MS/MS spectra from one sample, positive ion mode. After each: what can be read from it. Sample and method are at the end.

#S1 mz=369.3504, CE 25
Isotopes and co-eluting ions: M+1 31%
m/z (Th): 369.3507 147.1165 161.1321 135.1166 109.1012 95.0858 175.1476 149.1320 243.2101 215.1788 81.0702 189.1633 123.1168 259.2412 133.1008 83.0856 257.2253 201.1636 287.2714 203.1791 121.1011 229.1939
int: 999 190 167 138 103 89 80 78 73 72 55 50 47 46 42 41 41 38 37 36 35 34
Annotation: Composition C27H45+; not identified further. Class: Steroids and steroid derivatives. Retention time: 17.9 min.
Assigned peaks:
- 369.3507 C27H45+ (precursor)
- 259.2412 C19H31+
- 243.2101 C18H27+
- 215.1788 C16H23+
- 203.1791 C15H23+
- 201.1636 C15H21+
- 189.1633 C14H21+
- 175.1476 C13H19+
- 161.1321 C12H17+
- 149.1320 C11H17+
- 147.1165 C11H15+
- 135.1166 C10H15+
- 133.1008 C10H13+
- 123.1168 C9H15+
- 121.1011 C9H13+
- 109.1012 C8H13+
- 95.0858 C7H11+
- 83.0856 C6H11+
- 81.0702 C6H9+

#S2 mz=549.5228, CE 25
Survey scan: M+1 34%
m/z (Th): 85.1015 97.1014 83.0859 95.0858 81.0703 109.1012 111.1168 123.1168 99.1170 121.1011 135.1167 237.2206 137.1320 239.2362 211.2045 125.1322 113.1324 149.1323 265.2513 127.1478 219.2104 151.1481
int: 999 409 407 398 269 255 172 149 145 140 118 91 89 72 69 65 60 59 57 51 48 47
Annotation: Precursor ion composition C36H69O3+; no structure assigned. Retention time: 17.9 min.
Assigned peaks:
- 239.2362 C16H31O+
- 237.2206 C16H29O+
- 219.2104 C16H27+
- 151.1481 C11H19+
- 149.1323 C11H17+
- 137.1320 C10H17+
- 135.1167 C10H15+
- 127.1478 C9H19+
- 125.1322 C9H17+
- 123.1168 C9H15+
- 121.1011 C9H13+
- 113.1324 C8H17+
- 111.1168 C8H15+
- 109.1012 C8H13+
- 99.1170 C7H15+
- 97.1014 C7H13+
- 95.0858 C7H11+
- 85.1015 C6H13+
- 83.0859 C6H11+
- 81.0703 C6H9+

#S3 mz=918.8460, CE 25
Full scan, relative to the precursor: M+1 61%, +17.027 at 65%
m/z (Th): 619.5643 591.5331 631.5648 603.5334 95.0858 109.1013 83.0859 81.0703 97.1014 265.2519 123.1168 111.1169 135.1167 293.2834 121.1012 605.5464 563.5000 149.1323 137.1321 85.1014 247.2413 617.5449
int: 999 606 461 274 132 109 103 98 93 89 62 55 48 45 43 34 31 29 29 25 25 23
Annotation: [M+NH4]+ of TG 55:2, C58H108O6 (rule-based lipid annotation). Retention time: 17.9 min.
Assigned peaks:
- 631.5648 C41H75O4+
- 619.5643 C40H75O4+
- 603.5334 C39H71O4+
- 591.5331 C38H71O4+
- 293.2834 C20H37O+
- 265.2519 C18H33O+
- 135.1167 C10H15+
- 123.1168 C9H15+
- 121.1012 C9H13+
- 111.1169 C8H15+
- 109.1013 C8H13+
- 97.1014 C7H13+
- 95.0858 C7H11+
- 83.0859 C6H11+
- 81.0703 C6H9+

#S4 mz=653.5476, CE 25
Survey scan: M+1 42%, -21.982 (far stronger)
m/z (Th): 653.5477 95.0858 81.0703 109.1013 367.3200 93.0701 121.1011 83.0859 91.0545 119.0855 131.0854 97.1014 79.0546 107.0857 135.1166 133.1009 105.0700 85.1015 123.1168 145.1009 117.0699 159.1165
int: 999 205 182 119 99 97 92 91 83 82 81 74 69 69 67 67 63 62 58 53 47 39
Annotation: Composition C41H74NaO4+; not identified further. Another ion of the same compound would help confirm this. Retention time: 17.9 min.
Assigned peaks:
- 653.5477 C41H74NaO4+ (precursor)
- 367.3200 C23H43O3+
- 159.1165 C12H15+
- 145.1009 C11H13+
- 135.1166 C10H15+
- 133.1009 C10H13+
- 131.0854 C10H11+
- 123.1168 C9H15+
- 121.1011 C9H13+
- 119.0855 C9H11+
- 117.0699 C9H9+
- 109.1013 C8H13+
- 107.0857 C8H11+
- 105.0700 C8H9+
- 97.1014 C7H13+
- 95.0858 C7H11+
- 93.0701 C7H9+
- 91.0545 C7H7+
- 85.1015 C6H13+
- 83.0859 C6H11+
- 81.0703 C6H9+
- 79.0546 C6H7+

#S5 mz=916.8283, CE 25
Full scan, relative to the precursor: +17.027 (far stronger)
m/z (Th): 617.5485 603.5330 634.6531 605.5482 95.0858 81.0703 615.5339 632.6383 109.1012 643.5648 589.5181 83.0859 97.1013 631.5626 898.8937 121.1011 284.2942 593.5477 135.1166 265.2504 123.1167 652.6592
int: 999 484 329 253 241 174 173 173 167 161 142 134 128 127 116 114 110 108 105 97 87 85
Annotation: triacylglycerol; TG 55:3; C58H106O6; [M+NH4]+. Retention time: 17.9 min.
Assigned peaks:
- 652.6592 C42H86NO3+
- 643.5648 C42H75O4+
- 615.5339 C40H71O4+
- 603.5330 C39H71O4+
- 589.5181 C38H69O4+
- 284.2942 C18H38NO+
- 135.1166 C10H15+
- 123.1167 C9H15+
- 121.1011 C9H13+
- 109.1012 C8H13+
- 97.1013 C7H13+
- 95.0858 C7H11+
- 83.0859 C6H11+
- 81.0703 C6H9+

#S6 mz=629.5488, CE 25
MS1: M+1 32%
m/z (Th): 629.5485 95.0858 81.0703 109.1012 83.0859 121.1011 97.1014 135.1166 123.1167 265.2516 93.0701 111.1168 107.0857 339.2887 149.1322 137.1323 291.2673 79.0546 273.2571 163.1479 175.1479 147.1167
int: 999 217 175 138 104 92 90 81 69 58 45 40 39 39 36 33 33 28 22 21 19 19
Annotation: Composition C41H73O4+; not identified further. Retention time: 17.9 min.
Assigned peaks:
- 629.5485 C41H73O4+ (precursor)
- 339.2887 C21H39O3+
- 273.2571 C20H33+
- 175.1479 C13H19+
- 163.1479 C12H19+
- 149.1322 C11H17+
- 147.1167 C11H15+
- 137.1323 C10H17+
- 135.1166 C10H15+
- 123.1167 C9H15+
- 121.1011 C9H13+
- 111.1168 C8H15+
- 109.1012 C8H13+
- 107.0857 C8H11+
- 97.1014 C7H13+
- 95.0858 C7H11+
- 93.0701 C7H9+
- 83.0859 C6H11+
- 81.0703 C6H9+
- 79.0546 C6H7+

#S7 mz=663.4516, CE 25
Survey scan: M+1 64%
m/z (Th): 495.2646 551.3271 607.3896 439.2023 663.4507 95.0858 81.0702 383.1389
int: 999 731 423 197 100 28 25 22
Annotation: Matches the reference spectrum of Tris(2,4-di-tert-butylphenyl)phosphate. Formula C42H63O4P, ion [M+H]+, structure CC(C)(C)c1ccc(OP(=O)(Oc2ccc(C(C)(C)C)cc2C(C)(C)C)Oc2ccc(C(C)(C)C)cc2C(C)(C)C)c(C(C)(C)C)c1. Retention time: 17.9 min.
Assigned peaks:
- 663.4507 C42H64O4P+ (precursor)
- 607.3896 C38H56O4P+ loss of C4H8
- 551.3271 C34H48O4P+
- 495.2646 C30H40O4P+
- 439.2023 C26H32O4P+

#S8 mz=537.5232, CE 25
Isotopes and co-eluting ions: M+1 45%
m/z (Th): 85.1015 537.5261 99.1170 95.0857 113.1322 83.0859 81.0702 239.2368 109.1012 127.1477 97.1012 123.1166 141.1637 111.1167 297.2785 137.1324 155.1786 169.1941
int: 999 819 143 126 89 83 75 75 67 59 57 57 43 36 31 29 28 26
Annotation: The ion is best explained as C35H69O3+. Retention time: 17.9 min.
Assigned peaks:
- 537.5261 C35H69O3+ (precursor)
- 239.2368 C16H31O+
- 141.1637 C10H21+
- 127.1477 C9H19+
- 123.1166 C9H15+
- 113.1322 C8H17+
- 109.1012 C8H13+
- 99.1170 C7H15+
- 97.1012 C7H13+
- 95.0857 C7H11+
- 85.1015 C6H13+
- 83.0859 C6H11+
- 81.0702 C6H9+

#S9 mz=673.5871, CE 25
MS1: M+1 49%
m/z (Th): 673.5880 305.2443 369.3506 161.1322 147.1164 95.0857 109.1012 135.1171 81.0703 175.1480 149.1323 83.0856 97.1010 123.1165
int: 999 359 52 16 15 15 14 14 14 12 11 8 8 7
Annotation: Ion C45H78NaO2+, likely [M+Na]+ of C45H78O2; structure open. Retention time: 17.9 min.
Assigned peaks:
- 673.5880 C45H78NaO2+ (precursor)
- 369.3506 C27H45+
- 305.2443 C18H34NaO2+
- 161.1322 C12H17+
- 147.1164 C11H15+
- 95.0857 C7H11+

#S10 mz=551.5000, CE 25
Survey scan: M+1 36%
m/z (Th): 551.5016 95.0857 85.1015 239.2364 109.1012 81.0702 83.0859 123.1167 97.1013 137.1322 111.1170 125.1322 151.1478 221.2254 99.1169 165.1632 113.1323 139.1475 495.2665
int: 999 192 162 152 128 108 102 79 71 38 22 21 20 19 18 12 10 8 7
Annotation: Composition C35H67O4+; not identified further. Class: Glycerolipids. Retention time: 17.9 min.
Assigned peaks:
- 551.5016 C35H67O4+ (precursor)
- 239.2364 C16H31O+
- 165.1632 C12H21+
- 151.1478 C11H19+
- 139.1475 C10H19+
- 137.1322 C10H17+
- 125.1322 C9H17+
- 123.1167 C9H15+
- 113.1323 C8H17+
- 111.1170 C8H15+
- 109.1012 C8H13+
- 99.1169 C7H15+
- 97.1013 C7H13+
- 95.0857 C7H11+
- 85.1015 C6H13+
- 83.0859 C6H11+
- 81.0702 C6H9+

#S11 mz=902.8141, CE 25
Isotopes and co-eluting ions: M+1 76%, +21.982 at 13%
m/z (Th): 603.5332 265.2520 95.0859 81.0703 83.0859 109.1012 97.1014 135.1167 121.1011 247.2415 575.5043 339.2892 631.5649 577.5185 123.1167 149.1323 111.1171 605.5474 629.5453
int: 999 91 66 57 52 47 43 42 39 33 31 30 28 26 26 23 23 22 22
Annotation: Level 3: TG 54:3 | C57H104O6 | [M+NH4]+. Retention time: 17.9 min.
Assigned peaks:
- 603.5332 C39H71O4+
- 265.2520 C18H33O+
- 135.1167 C10H15+
- 109.1012 C8H13+
- 97.1014 C7H13+
- 95.0859 C7H11+
- 83.0859 C6H11+
- 81.0703 C6H9+

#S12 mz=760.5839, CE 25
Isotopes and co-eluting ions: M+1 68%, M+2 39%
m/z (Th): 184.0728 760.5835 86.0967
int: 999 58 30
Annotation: Ion C42H83NO8P+, likely [M+H]+ of C42H82NO8P; structure open. Class: Glycerophospholipids. Retention time: 17.9 min.
Assigned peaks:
- 760.5835 C42H83NO8P+ (precursor)
- 184.0728 C5H15NO4P+

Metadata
Organism: Homo sapiens
MS platform: ABI Sciex 6600 TripleTOF
Study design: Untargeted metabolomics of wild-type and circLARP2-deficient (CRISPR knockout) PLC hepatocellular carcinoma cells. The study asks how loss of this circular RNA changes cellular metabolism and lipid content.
Material: Cultured cells
Strain: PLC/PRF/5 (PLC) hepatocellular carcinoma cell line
Genotype: wild type
Sample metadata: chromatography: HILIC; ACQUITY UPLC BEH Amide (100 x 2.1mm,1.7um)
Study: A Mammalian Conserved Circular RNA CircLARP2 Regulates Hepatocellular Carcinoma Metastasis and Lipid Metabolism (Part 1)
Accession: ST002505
